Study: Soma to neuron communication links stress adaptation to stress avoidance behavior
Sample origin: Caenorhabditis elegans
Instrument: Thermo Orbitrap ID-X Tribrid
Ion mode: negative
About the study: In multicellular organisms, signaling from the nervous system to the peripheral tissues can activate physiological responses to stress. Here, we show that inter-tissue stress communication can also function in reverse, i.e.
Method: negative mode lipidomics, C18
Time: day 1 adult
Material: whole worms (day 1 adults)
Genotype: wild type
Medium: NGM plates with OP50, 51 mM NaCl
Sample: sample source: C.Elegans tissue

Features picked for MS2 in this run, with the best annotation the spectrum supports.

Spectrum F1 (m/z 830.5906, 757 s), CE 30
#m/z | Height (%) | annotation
168.0430 | 5 | C4H11NO4P-
224.0693 | 4 | 
253.2173 | 13 | C16H29O2-
267.2330 | 41 | C17H31O2-
269.2486 | 23 | C17H33O2-
279.2330 | 68 | C18H31O2-
280.2364 | 4 | 
281.2487 | 100 | C18H33O2-
282.2519 | 6 | 
295.2641 | 6 | C19H35O2-
492.3100 | 5 | C24H47NO7P-
494.3248 | 4 | 
756.5550 | 42 | C42H79NO8P- (C3H6O2 lost)
757.5576 | 6 | 
Best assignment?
Level 3: PC 35:2 | C43H82NO8P | [M+CH3COO]-.

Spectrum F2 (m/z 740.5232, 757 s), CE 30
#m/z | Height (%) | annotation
78.9594 | 4 | O3P-
140.0120 | 5 | C2H7NO4P-
196.0394 | 4 | 
255.2326 | 22 | C16H31O2-
265.2171 | 32 | C17H29O2-
267.2336 | 4 | C17H31O2-
279.2330 | 100 | C18H31O2-
280.2379 | 5 | 
281.2486 | 47 | C18H33O2-
282.2541 | 4 | 
293.2474 | 4 | 
295.2626 | 13 | 
305.2484 | 53 | C20H33O2-
740.5238 | 15 | precursor
Annotation?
Lipid: PE 36:3 (C41H76NO8P, [M-H]-).

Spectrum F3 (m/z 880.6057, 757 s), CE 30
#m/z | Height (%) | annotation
121.0298 | 6 | C7H5O2-
168.0437 | 4 | C4H11NO4P-
224.0699 | 3 | 
259.2439 | 5 | C19H31-
295.2646 | 49 | C19H35O2-
295.3070 | 3 | 
296.2678 | 3 | 
297.2807 | 6 | C19H37O2-
301.2162 | 7 | C20H29O2-
303.2332 | 100 | C20H31O2-
304.2374 | 6 | 
520.3406 | 8 | C26H51NO7P-
806.5681 | 22 | C46H81NO8P- (C3H6O2 lost)
807.5769 | 5 | 
Identity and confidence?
phosphatidylcholine; PC 19:1_20:4; C47H84NO8P; [M+CH3COO]-.

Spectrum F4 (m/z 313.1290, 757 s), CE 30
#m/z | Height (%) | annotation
59.0137 | 100 | C2H3O2-
63.9354 | 19 | 
91.0221 | 37 | 
194.0970 | 23 | 
313.1277 | 23 | precursor
Best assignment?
Ion formula C15H21O7-; adduct and structure open. This ion alone may not settle the call.

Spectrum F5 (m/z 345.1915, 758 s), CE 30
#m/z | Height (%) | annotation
57.0343 | 15 | C3H5O-
59.0138 | 100 | C2H3O2-
97.0662 | 18 | C6H9O-
113.0616 | 20 | C6H9O2-
152.0542 | 15 | 
Which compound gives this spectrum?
Ion formula C17H29O7-; adduct and structure open.

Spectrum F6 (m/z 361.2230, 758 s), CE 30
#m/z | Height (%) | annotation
57.0344 | 27 | C3H5O-
59.0138 | 100 | C2H3O2-
110.1469 | 19 | 
181.9713 | 24 | 
Which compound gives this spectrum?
Ion formula C18H33O7-; adduct and structure open.

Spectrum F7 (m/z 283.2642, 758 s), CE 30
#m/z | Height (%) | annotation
57.0345 | 1 | C3H5O-
83.0501 | 1 | C5H7O-
99.0451 | 1 | C5H7O2-
283.2642 | 100 | precursor
Best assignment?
Ion formula C18H35O2-; adduct and structure open. May be an in-source fragment.

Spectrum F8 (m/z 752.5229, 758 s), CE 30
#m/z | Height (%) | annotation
140.0120 | 7 | C2H7NO4P-
196.0373 | 5 | C5H11NO5P-
259.2440 | 5 | C19H31-
269.2483 | 45 | C17H33O2-
277.2179 | 26 | C18H29O2-
295.2659 | 8 | 
303.2331 | 100 | C20H31O2-
303.2750 | 6 | 
304.2405 | 5 | 
434.4696 | 4 | 
446.0002 | 3 | 
466.2958 | 5 | 
538.7930 | 3 | 
752.5236 | 13 | precursor
Annotation?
Head-group and chain ions give phosphatidylethanolamine: PE 17:0_20:4, C42H76NO8P, [M-H]-.

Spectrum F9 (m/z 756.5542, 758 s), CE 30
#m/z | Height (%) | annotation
85.0294 | 3 | 
168.0429 | 4 | 
222.1532 | 2 | 
224.0691 | 4 | C7H15NO5P-
253.2167 | 4 | 
267.2339 | 16 | C17H31O2-
269.2487 | 35 | C17H33O2-
279.1927 | 3 | 
279.2329 | 100 | C18H31O2-
280.2375 | 5 | 
281.2484 | 30 | C18H33O2-
295.2653 | 3 | 
627.5613 | 3 | 
756.5547 | 10 | precursor
Identity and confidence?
Ion formula C42H79NO8P-; adduct and structure open. Class: Glycerophospholipids.

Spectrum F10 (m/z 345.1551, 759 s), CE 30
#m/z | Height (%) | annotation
57.0350 | 23 | C3H5O-
59.0139 | 100 | C2H3O2-
87.0085 | 37 | C3H3O3-
99.0453 | 20 | C5H7O2-
188.2224 | 17 | 
345.1572 | 30 | precursor
Best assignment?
Ion formula C16H25O8-; adduct and structure open.

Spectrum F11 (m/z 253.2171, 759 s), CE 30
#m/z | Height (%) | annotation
75.0257 | 10 | 
131.1681 | 10 | 
209.1543 | 52 | C13H21O2- (C3H8 lost)
253.2175 | 100 | precursor
What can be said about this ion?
Ion formula C16H29O2-; adduct and structure open. May be an in-source fragment.

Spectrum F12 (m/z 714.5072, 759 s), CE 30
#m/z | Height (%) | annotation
173.0524 | 14 | 
251.2016 | 100 | C16H27O2-
255.2321 | 14 | C16H31O2-
265.2188 | 44 | 
267.2334 | 95 | C17H31O2-
279.2333 | 30 | C18H31O2-
283.2637 | 21 | C18H35O2-
471.3521 | 14 | 
541.2656 | 15 | 
714.5091 | 20 | precursor
What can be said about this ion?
Likely formula C39H74NO8P ([M-H]-, ion C39H73NO8P-). Class: Glycerophospholipids.

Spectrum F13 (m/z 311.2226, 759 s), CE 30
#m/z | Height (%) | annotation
140.1290 | 29 | 
209.7784 | 29 | 
223.2068 | 100 | C15H27O- (C3H4O3 lost)
267.1971 | 47 | C16H27O3- (C2H4O lost)
311.2225 | 78 | precursor
What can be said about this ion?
Ion formula C18H31O4-; adduct and structure open.

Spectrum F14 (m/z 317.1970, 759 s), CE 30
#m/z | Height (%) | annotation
57.0346 | 28 | C3H5O-
59.0138 | 100 | C2H3O2-
66.9642 | 26 | 
87.0090 | 45 | C3H3O3-
99.0453 | 72 | C5H7O2-
266.2565 | 24 | 
317.2006 | 48 | precursor
What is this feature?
Ion formula C16H29O6-; adduct and structure open.

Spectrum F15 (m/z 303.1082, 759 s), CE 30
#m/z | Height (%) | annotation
59.0138 | 100 | C2H3O2-
73.0293 | 28 | C3H5O2-
87.0086 | 56 | C3H3O3-
113.0609 | 24 | C6H9O2-
What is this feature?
Ion formula C13H19O8-; adduct and structure open.

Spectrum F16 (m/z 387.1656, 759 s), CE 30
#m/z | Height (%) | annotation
59.0138 | 100 | C2H3O2-
87.0091 | 19 | C3H3O3-
147.0549 | 15 | 
213.1750 | 15 | 
What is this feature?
Ion formula C18H27O9-; adduct and structure open.

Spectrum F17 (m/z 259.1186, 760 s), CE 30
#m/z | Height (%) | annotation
55.9666 | 16 | 
59.0139 | 55 | C2H3O2-
73.0298 | 22 | C3H5O2-
87.0086 | 100 | C3H3O3-
99.0453 | 30 | C5H7O2-
111.0819 | 26 | C7H11O-
121.0289 | 17 | C7H5O2-
143.0717 | 30 | C7H11O3-
206.0380 | 19 | 
231.2292 | 17 | 
259.1193 | 86 | precursor
What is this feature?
Ion formula C12H19O6-; adduct and structure open.

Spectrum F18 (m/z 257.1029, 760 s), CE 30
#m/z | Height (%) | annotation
87.0085 | 100 | C3H3O3-
96.9111 | 50 | 
153.0928 | 93 | C9H13O2-
213.1115 | 56 | 
257.1063 | 91 | 
Annotation?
Ion formula C12H17O6-; adduct and structure open.
Ranked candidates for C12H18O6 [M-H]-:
- 2,7-diacetyloctanedioic acid, CC(=O)C(CCCCC(C(C)=O)C(=O)O)C(=O)O, p=18%
- C=CC(=O)OOC(=O)C(C)=CC(O)(O)C(C)(C)C, p=3%
- not listed, p=79%

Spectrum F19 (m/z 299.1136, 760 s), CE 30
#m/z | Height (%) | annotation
57.0344 | 49 | C3H5O-
59.0139 | 92 | C2H3O2-
87.0089 | 100 | C3H3O3-
Identity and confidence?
Ion formula C14H19O7-; adduct and structure open.

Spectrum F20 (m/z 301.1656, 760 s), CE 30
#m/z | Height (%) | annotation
59.0139 | 100 | C2H3O2-
69.0796 | 20 | 
87.0448 | 24 | C4H7O2-
99.0452 | 32 | C5H7O2-
129.0553 | 22 | C6H9O3-
278.9744 | 21 | 
301.1661 | 46 | precursor
Annotation?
Ion formula C15H25O6-; adduct and structure open.

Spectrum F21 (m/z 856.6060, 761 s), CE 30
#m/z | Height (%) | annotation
168.0430 | 10 | C4H11NO4P-
224.0692 | 7 | C7H15NO5P-
265.2173 | 6 | C17H29O2-
269.2485 | 88 | C17H33O2-
270.2517 | 5 | 
279.2329 | 100 | C18H31O2-
280.2365 | 5 | 
281.2486 | 35 | C18H33O2-
293.2486 | 76 | C19H33O2-
295.2642 | 98 | C19H35O2-
296.2673 | 6 | 
305.2486 | 77 | C20H33O2-
782.5708 | 77 | C44H81NO8P- (C3H6O2 lost)
783.5741 | 12 | 
What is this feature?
phosphatidylcholine; PC 37:3; C45H84NO8P; [M+CH3COO]-.

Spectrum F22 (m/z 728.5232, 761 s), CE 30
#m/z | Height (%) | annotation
140.0120 | 5 | C2H7NO4P-
196.0385 | 5 | C5H11NO5P-
241.2167 | 3 | 
267.1955 | 4 | 
267.2329 | 100 | C17H31O2-
268.2350 | 8 | 
279.2342 | 6 | 
281.2091 | 4 | 
281.2485 | 94 | C18H33O2-
282.2514 | 5 | 
307.2647 | 10 | C20H35O2-
464.2774 | 3 | 
478.2960 | 3 | 
728.5251 | 13 | precursor
What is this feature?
Head-group and chain ions give phosphatidylethanolamine: PE 17:1_18:1, C40H76NO8P, [M-H]-.

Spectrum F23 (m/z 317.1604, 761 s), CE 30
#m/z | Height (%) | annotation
57.0347 | 21 | C3H5O-
59.0138 | 100 | C2H3O2-
68.0822 | 18 | 
87.0084 | 34 | C3H3O3-
95.0502 | 21 | C6H7O-
97.0660 | 21 | C6H9O-
99.0452 | 65 | C5H7O2-
113.0604 | 29 | C6H9O2-
126.8747 | 17 | 
127.0410 | 19 | C6H7O3-
143.0714 | 32 | C7H11O3-
257.1383 | 22 | 
309.2595 | 17 | 
317.1596 | 37 | precursor
Best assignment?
Ion formula C15H25O7-; adduct and structure open.

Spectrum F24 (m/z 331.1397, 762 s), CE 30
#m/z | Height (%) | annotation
59.0138 | 100 | C2H3O2-
87.0089 | 8 | C3H3O3-
95.8768 | 9 | 
139.0761 | 8 | C8H11O2-
271.1194 | 15 | C13H19O6- (C2H4O2 lost)
Identity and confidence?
Ion formula C15H23O8-; adduct and structure open.

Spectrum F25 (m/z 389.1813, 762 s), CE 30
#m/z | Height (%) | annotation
57.0346 | 5 | C3H5O-
59.0138 | 100 | C2H3O2-
73.0294 | 5 | C3H5O2-
99.0458 | 7 | C5H7O2-
105.8573 | 5 | 
244.8039 | 4 | 
266.3137 | 4 | 
Which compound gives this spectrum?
Ion formula C18H29O9-; adduct and structure open.

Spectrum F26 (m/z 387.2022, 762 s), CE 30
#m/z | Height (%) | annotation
59.0138 | 100 | C2H3O2-
94.9000 | 14 | 
99.0452 | 18 | C5H7O2-
363.0238 | 19 | 
387.2043 | 29 | precursor
What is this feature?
Ion formula C19H31O8-; adduct and structure open.

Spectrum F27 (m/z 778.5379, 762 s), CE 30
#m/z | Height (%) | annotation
140.0120 | 5 | C2H7NO4P-
196.0388 | 3 | 
248.8832 | 2 | 
269.2479 | 4 | 
270.2522 | 3 | 
295.2643 | 100 | C19H35O2-
296.2679 | 4 | 
303.2330 | 37 | C20H31O2-
303.2755 | 3 | 
329.2508 | 3 | 
357.1045 | 2 | 
778.5354 | 11 | precursor
What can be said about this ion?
Lipid: PE 19:1_20:4 (C44H78NO8P, [M-H]-).

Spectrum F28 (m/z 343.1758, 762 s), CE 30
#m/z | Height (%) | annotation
59.0139 | 100 | C2H3O2-
73.0296 | 20 | C3H5O2-
87.0087 | 39 | C3H3O3-
120.9785 | 23 | C2HO6-
171.1029 | 27 | C9H15O3-
What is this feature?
Ion formula C17H27O7-; adduct and structure open.

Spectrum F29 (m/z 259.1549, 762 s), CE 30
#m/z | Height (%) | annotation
57.0346 | 15 | C3H5O-
59.0139 | 56 | C2H3O2-
73.0294 | 14 | C3H5O2-
87.0085 | 100 | C3H3O3-
97.0661 | 11 | C6H9O-
99.0450 | 26 | C5H7O2-
259.1560 | 42 | precursor
Best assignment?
Ion formula C13H23O5-; adduct and structure open.

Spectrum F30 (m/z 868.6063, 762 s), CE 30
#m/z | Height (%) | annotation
117.8641 | 11 | 
224.0694 | 15 | C7H15NO5P-
277.2172 | 22 | C18H29O2-
281.2492 | 39 | C18H33O2-
283.2635 | 100 | C18H35O2-
291.2343 | 48 | 
295.2653 | 26 | 
303.2343 | 32 | 
305.2497 | 47 | 
309.2794 | 11 | C20H37O2-
312.9899 | 12 | 
442.0786 | 10 | 
794.5714 | 53 | C45H81NO8P- (C3H6O2 lost)
820.1953 | 11 | 
Best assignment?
Level 3: PC 38:4 | C46H84NO8P | [M+CH3COO]-.
